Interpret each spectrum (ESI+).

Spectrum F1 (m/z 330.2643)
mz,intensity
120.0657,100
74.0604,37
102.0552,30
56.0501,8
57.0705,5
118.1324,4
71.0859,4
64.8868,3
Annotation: Likely formula C18H35NO4 ([M+H]+, ion C18H36NO4+). RT = 6.4 min.
Ranked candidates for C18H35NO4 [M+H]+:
- 2-[2-hydroxyethyl(tetradecanoyl)amino]acetic acid, CCCCCCCCCCCCCC(=O)N(CCO)CC(=O)O (0.43)
- Thr-C14:0, CCCCCCCCCCCCCC(=O)NC(C(=O)O)C(C)O (0.05)
- none of these (0.52)
Peak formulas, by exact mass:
- 56.0501: C3H6N+
- 57.0705: C4H9+
- 74.0604: C3H8NO+
- 102.0552: C4H8NO2+
- 120.0657: C4H10NO3+

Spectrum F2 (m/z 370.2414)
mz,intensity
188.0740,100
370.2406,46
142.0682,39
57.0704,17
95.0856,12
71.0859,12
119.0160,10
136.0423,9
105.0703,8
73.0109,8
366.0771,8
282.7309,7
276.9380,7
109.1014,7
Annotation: Best formula C20H35NO3S as [M+H]+; not identified further. RT = 7.6 min.
Peak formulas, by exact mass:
- 57.0704: C4H9+
- 71.0859: C5H11+
- 73.0109: C3H5S+
- 95.0856: C7H11+
- 105.0703: C8H9+
- 109.1014: C8H13+
- 119.0160: C4H7O2S+
- 136.0423: C4H10NO2S+
- 142.0682: C7H12NS+
- 188.0740: C8H14NO2S+
- 370.2406: C20H36NO3S+ precursor

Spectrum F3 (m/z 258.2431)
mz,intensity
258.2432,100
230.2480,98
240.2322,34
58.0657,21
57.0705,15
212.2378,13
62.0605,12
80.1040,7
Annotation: Likely formula C15H31NO2 ([M+H]+, ion C15H32NO2+). RT = 6.3 min.
Ranked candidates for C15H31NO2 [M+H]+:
- CCCCCCCCCCCCN(C=O)CCO (in silico) (0.20)
- none of these (0.80)
Peak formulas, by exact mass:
- 57.0705: C4H9+
- 58.0657: C3H8N+
- 62.0605: C2H8NO+
- 212.2378: C14H30N+
- 230.2480: C14H32NO+
- 240.2322: C15H30NO+
- 258.2432: C15H32NO2+ precursor

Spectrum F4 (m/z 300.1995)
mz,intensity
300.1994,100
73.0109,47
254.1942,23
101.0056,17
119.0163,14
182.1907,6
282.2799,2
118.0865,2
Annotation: Likely formula C16H29NO2S ([M+H]+, ion C16H30NO2S+). RT = 6.5 min.
Ranked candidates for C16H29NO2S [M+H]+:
- CCCCCCCCCCCC1=NC(C)(C(=O)O)CS1 (in silico) (0.17)
- none of these (0.83)
Peak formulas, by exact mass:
- 73.0109: C3H5S+
- 101.0056: C4H5OS+
- 119.0163: C4H7O2S+
- 182.1907: C12H24N+
- 254.1942: C15H28NS+
- 300.1994: C16H30NO2S+ precursor

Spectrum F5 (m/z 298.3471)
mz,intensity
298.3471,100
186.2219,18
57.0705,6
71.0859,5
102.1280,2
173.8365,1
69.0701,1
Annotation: Composition C20H44N+; not identified further. Class: Organonitrogen compounds. RT = 6.4 min.
Peak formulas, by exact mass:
- 57.0705: C4H9+
- 69.0701: C5H9+
- 71.0859: C5H11+
- 102.1280: C6H16N+
- 186.2219: C12H28N+
- 298.3471: C20H44N+ precursor

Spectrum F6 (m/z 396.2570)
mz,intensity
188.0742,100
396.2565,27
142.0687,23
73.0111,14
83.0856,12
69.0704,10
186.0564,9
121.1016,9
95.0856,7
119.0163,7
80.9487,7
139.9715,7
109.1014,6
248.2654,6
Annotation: C22H38NO3S+ fits the precursor and fragments; [M+H]+ of C22H37NO3S. Structure not assigned. RT = 7.8 min.
Peak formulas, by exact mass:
- 69.0704: C5H9+
- 73.0111: C3H5S+
- 83.0856: C6H11+
- 95.0856: C7H11+
- 109.1014: C8H13+
- 119.0163: C4H7O2S+
- 121.1016: C9H13+
- 142.0687: C7H12NS+
- 188.0742: C8H14NO2S+
- 396.2565: C22H38NO3S+ precursor

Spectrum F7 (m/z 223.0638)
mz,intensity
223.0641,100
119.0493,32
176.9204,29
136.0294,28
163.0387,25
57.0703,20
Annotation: No annotation. RT = 7.5 min

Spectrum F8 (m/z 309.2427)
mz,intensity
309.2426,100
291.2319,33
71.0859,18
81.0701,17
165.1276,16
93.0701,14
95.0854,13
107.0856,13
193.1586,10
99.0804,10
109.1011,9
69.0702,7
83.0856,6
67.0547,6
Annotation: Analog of FA 18:3;O; mass difference +14.0157, +CH2. So [M+H]+ of C19H32O3. Likely change: one more CH2 (methylated form or homolog). Treat the relationship as a lead only. RT = 6.2 min.
Peak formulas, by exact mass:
- 67.0547: C5H7+
- 69.0702: C5H9+
- 71.0859: C5H11+
- 81.0701: C6H9+
- 83.0856: C6H11+
- 93.0701: C7H9+
- 95.0854: C7H11+
- 99.0804: C6H11O+
- 107.0856: C8H11+
- 109.1011: C8H13+
- 165.1276: C11H17O+
- 193.1586: C13H21O+
- 291.2319: C19H31O2+
- 309.2426: C19H33O3+ precursor

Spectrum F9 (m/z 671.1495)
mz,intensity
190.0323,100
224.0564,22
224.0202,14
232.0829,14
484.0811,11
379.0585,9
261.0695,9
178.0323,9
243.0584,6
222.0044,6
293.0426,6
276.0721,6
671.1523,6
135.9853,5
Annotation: No confident match or formula. RT = 7.7 min

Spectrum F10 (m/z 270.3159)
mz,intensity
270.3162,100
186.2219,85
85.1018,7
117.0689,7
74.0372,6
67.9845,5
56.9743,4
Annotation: Composition C18H40N+; not identified further. RT = 5.7 min.
Peak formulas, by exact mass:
- 85.1018: C6H13+
- 186.2219: C12H28N+
- 270.3162: C18H40N+ precursor

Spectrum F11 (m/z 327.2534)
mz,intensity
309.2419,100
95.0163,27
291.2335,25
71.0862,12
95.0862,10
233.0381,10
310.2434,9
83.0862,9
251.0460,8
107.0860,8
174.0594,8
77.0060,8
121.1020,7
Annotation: Composition C19H35O4+; not identified further. This ion alone may not settle the call. RT = 6.2 min.
Peak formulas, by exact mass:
- 71.0862: C5H11+
- 83.0862: C6H11+
- 95.0862: C7H11+
- 107.0860: C8H11+
- 121.1020: C9H13+
- 309.2419: C19H33O3+

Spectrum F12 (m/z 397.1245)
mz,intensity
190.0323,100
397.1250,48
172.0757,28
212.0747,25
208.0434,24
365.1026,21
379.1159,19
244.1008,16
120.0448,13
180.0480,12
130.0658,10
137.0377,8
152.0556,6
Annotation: Likely formula C18H24N2O4S2 ([M+H]+, ion C18H25N2O4S2+). RT = 5.6 min.
Ranked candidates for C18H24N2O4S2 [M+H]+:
- COC(=O)C(C)(C)C(O)C1CSC(C2CSC(c3ccccc3O)=N2)N1 (in silico) (0.06)
- COC(=O)C(C)CC(O)C1CSC(C2CSC(c3ccccc3O)=N2)N1 (in silico) (0.05)
- COC(=O)CCCC(O)C1CSC(C2CSC(c3ccccc3O)=N2)N1 (in silico) (0.03)
- none of these (0.86)
Peak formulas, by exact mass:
- 120.0448: C7H6NO+
- 130.0658: C9H8N+
- 137.0377: C3H9N2O2S+
- 152.0556: C5H14NS2+
- 172.0757: C11H10NO+
- 180.0480: C9H10NOS+
- 190.0323: C10H8NOS+
- 208.0434: C10H10NO2S+
- 212.0747: C10H14NO2S+
- 244.1008: C11H18NO3S+
- 379.1159: C18H23N2O3S2+
- 397.1250: C18H25N2O4S2+ precursor

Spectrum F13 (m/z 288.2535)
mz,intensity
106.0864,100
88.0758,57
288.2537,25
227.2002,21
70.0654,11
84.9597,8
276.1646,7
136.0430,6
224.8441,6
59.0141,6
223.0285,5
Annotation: [M+H]+ of C16H33NO3: Lauryl diethanolamide, CCCCCCCCCCCC(=O)N(CCO)CCO, or an isomer much like it. RT = 5.5 min.
Ranked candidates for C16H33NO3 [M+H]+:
- Lauryl diethanolamide, CCCCCCCCCCCC(=O)N(CCO)CCO (0.16)
- none of these (0.84)
Peak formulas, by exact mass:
- 70.0654: C4H8N+
- 88.0758: C4H10NO+
- 106.0864: C4H12NO2+
- 227.2002: C14H27O2+
- 288.2537: C16H34NO3+ precursor

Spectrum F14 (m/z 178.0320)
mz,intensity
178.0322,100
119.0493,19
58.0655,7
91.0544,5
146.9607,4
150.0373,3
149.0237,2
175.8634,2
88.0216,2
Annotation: Formula only (level 4): ion C9H8NOS+; adduct uncertain. RT = 6.6 min.
Peak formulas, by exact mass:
- 91.0544: C7H7+
- 119.0493: C8H7O+
- 150.0373: C8H8NS+
- 178.0322: C9H8NOS+ precursor

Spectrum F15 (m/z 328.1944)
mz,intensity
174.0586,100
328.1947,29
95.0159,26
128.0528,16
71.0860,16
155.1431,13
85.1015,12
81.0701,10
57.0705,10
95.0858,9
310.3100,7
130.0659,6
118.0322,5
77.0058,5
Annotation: Best ion formula, uncertain: C17H30NO3S+. RT = 6.6 min.
Peak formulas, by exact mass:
- 57.0705: C4H9+
- 71.0860: C5H11+
- 77.0058: C2H5OS+
- 81.0701: C6H9+
- 85.1015: C6H13+
- 95.0159: C2H7O2S+
- 95.0858: C7H11+
- 118.0322: C4H8NOS+
- 128.0528: C6H10NS+
- 130.0659: C9H8N+
- 155.1431: C10H19O+
- 174.0586: C7H12NO2S+
- 328.1947: C17H30NO3S+ precursor

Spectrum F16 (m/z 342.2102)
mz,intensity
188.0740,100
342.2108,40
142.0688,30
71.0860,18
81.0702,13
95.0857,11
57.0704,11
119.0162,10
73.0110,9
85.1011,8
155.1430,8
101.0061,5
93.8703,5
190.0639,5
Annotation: Best ion formula, uncertain: C18H32NO3S+. RT = 6.9 min.
Peak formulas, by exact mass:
- 57.0704: C4H9+
- 71.0860: C5H11+
- 73.0110: C3H5S+
- 81.0702: C6H9+
- 85.1011: C6H13+
- 95.0857: C7H11+
- 101.0061: C4H5OS+
- 119.0162: C4H7O2S+
- 142.0688: C7H12NS+
- 155.1430: C10H19O+
- 188.0740: C8H14NO2S+
- 342.2108: C18H32NO3S+ precursor

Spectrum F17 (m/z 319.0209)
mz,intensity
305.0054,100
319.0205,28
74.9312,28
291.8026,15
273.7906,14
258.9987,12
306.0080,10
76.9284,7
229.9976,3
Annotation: No confident match or formula. RT = 5.6 min

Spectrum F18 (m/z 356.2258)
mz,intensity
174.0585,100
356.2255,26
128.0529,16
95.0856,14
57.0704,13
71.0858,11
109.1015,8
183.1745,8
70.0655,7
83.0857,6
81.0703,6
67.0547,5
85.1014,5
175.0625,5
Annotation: Best ion formula, uncertain: C19H34NO3S+. RT = 7.3 min.
Ranked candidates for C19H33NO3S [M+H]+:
- CCCCCCCCCCCC(=O)N1C(C(=O)O)CSC1C1CC1 (in silico) (0.11)
- none of these (0.89)
Peak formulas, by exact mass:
- 57.0704: C4H9+
- 67.0547: C5H7+
- 70.0655: C4H8N+
- 71.0858: C5H11+
- 81.0703: C6H9+
- 83.0857: C6H11+
- 85.1014: C6H13+
- 95.0856: C7H11+
- 109.1015: C8H13+
- 128.0529: C6H10NS+
- 174.0585: C7H12NO2S+
- 183.1745: C12H23O+
- 356.2255: C19H34NO3S+ precursor

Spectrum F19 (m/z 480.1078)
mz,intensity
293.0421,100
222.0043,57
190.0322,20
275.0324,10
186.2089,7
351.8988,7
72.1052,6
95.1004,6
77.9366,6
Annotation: Likely formula C21H25N3O4S3 ([M+H]+, ion C21H26N3O4S3+). RT = 5.4 min.
Peak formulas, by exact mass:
- 190.0322: C10H8NOS+
- 222.0043: C10H8NOS2+
- 293.0421: C13H13N2O2S2+

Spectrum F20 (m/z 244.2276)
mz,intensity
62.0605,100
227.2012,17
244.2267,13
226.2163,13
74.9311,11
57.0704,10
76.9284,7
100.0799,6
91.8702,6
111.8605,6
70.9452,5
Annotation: NAE 12:0, C14H29NO2, [M+H]+; N-acylethanolamine by its class-specific fragments. The spectrum gives chain length, not branching or attachment site. RT = 5.7 min.
Peak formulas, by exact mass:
- 57.0704: C4H9+
- 62.0605: C2H8NO+
- 226.2163: C14H28NO+
- 227.2012: C14H27O2+
- 244.2267: C14H30NO2+ precursor

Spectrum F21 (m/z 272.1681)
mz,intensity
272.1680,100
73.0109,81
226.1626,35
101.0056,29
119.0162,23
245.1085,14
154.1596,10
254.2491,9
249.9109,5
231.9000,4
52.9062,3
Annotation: Likely formula C14H25NO2S ([M+H]+, ion C14H26NO2S+). RT = 5.5 min.
Ranked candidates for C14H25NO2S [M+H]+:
- CCCCCCCCCC1=NC(C)(C(=O)O)CS1 (in silico) (0.17)
- none of these (0.83)
Peak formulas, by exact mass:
- 73.0109: C3H5S+
- 101.0056: C4H5OS+
- 119.0162: C4H7O2S+
- 154.1596: C10H20N+
- 226.1626: C13H24NS+
- 272.1680: C14H26NO2S+ precursor

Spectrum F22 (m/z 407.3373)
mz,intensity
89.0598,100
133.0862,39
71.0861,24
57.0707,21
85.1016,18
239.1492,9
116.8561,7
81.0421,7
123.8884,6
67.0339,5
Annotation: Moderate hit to Laureth-5, CCCCCCCCCCCCOCCOCCOCCOCCOCCO; C22H46O6 as [M+H]+. The formula is firmer than the structure. Branching and double-bond position are not determined by this spectrum. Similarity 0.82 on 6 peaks. RT = 7.1 min.
Peak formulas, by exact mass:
- 57.0707: C4H9+
- 71.0861: C5H11+
- 85.1016: C6H13+
- 239.1492: C10H23O6+

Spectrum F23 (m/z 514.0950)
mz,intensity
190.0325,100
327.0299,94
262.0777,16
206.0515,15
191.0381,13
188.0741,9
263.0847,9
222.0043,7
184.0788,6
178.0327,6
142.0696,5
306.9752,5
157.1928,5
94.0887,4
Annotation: No annotation. RT = 5.7 min

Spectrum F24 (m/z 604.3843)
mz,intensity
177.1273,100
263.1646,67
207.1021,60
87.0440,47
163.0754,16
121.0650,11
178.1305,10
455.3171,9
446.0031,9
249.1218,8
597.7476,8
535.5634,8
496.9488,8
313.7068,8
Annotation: [M+NH4]+ of C34H50O8: Cc1cc(CCC(=O)OCCOCCOCCOC(=O)CCc2cc(C)c(O)c(C(C)(C)C)c2)cc(C(C)(C)C)c1O, or an isomer much like it. RT = 7.2 min.
Ranked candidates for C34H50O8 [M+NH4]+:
- Cc1cc(CCC(=O)OCCOCCOCCOC(=O)CCc2cc(C)c(O)c(C(C)(C)C)c2)cc(C(C)(C)C)c1O (0.41)
- none of these (0.59)
Peak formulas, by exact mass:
- 87.0440: C4H7O2+
- 121.0650: C8H9O+
- 163.0754: C10H11O2+
- 177.1273: C12H17O+
- 207.1021: C12H15O3+
- 263.1646: C16H23O3+
- 455.3171: C29H43O4+

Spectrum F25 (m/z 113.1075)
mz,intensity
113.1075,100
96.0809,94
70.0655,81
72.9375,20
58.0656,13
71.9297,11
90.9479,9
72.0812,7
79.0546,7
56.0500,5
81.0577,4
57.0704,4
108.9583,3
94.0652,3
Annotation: Likely formula C6H12N2 ([M+H]+, ion C6H13N2+). RT = 5.7 min.
Peak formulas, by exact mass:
- 56.0500: C3H6N+
- 57.0704: C4H9+
- 58.0656: C3H8N+
- 70.0655: C4H8N+
- 72.0812: C4H10N+
- 96.0809: C6H10N+
- 113.1075: C6H13N2+ precursor

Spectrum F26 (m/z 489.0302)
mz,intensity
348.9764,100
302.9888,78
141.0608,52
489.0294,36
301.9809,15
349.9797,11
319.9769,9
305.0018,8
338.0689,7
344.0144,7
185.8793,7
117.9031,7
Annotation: Unassigned. RT = 5.6 min

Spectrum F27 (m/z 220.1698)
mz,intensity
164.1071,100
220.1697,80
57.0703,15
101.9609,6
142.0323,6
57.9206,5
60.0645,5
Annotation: Likely formula C14H21NO ([M+H]+, ion C14H22NO+). RT = 7.8 min.
Ranked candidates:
- 6-Ethoxy-2,3,4-trimethyl-1,2,3,4-tetrahydroquinoline, CCOc1ccc2c(c1)C(C)CC(C)(C)N2 as [M+H]+ (0.20)
- 1-(1-tert-butylpyridin-1-ium-3-yl)-2,2-dimethylpropan-1-one, CC(C)(C)C(=O)c1ccc[n+](C(C)(C)C)c1 as [M]+ (0.04)
- none of these (0.76)
Peak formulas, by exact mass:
- 57.0703: C4H9+
- 164.1071: C10H14NO+
- 220.1697: C14H22NO+ precursor

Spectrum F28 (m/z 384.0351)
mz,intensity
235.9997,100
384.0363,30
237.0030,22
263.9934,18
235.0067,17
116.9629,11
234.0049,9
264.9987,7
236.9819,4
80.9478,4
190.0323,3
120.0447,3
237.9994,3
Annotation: Unassigned. RT = 6.7 min

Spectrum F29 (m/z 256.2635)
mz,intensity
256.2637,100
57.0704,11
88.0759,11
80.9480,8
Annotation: Likely formula C16H33NO ([M+H]+, ion C16H34NO+). RT = 7.6 min.
Ranked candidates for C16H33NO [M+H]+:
- Palmitamide, CCCCCCCCCCCCCCCC(N)=O (0.30)
- 2-methyl-N-(10-methylundecyl)propanamide, CC(C)CCCCCCCCCNC(=O)C(C)C (0.03)
- none of these (0.67)
Peak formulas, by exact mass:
- 57.0704: C4H9+
- 88.0759: C4H10NO+
- 256.2637: C16H34NO+ precursor

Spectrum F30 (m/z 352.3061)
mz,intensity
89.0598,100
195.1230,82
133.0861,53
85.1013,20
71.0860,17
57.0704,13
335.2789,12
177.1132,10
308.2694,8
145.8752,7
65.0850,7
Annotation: Likely formula C18H38O5 ([M+NH4]+, ion C18H42NO5+). RT = 6.2 min.
Ranked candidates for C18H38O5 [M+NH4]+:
- 2-[2-[2-(2-decoxyethoxy)ethoxy]ethoxy]ethanol, CCCCCCCCCCOCCOCCOCCOCCO (0.37)
- 2-[2-[2-[2-(8-methylnonoxy)ethoxy]ethoxy]ethoxy]ethanol, CC(C)CCCCCCCOCCOCCOCCOCCO (0.05)
- none of these (0.58)
Peak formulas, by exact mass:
- 57.0704: C4H9+
- 71.0860: C5H11+
- 85.1013: C6H13+
- 195.1230: C8H19O5+
- 335.2789: C18H39O5+

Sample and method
MS platform: Q Exactive
Preparation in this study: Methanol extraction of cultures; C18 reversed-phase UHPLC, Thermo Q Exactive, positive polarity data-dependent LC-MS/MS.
Treatment: iron added
Run type: standard
Title: Cheese culture extracts 20190516
Repository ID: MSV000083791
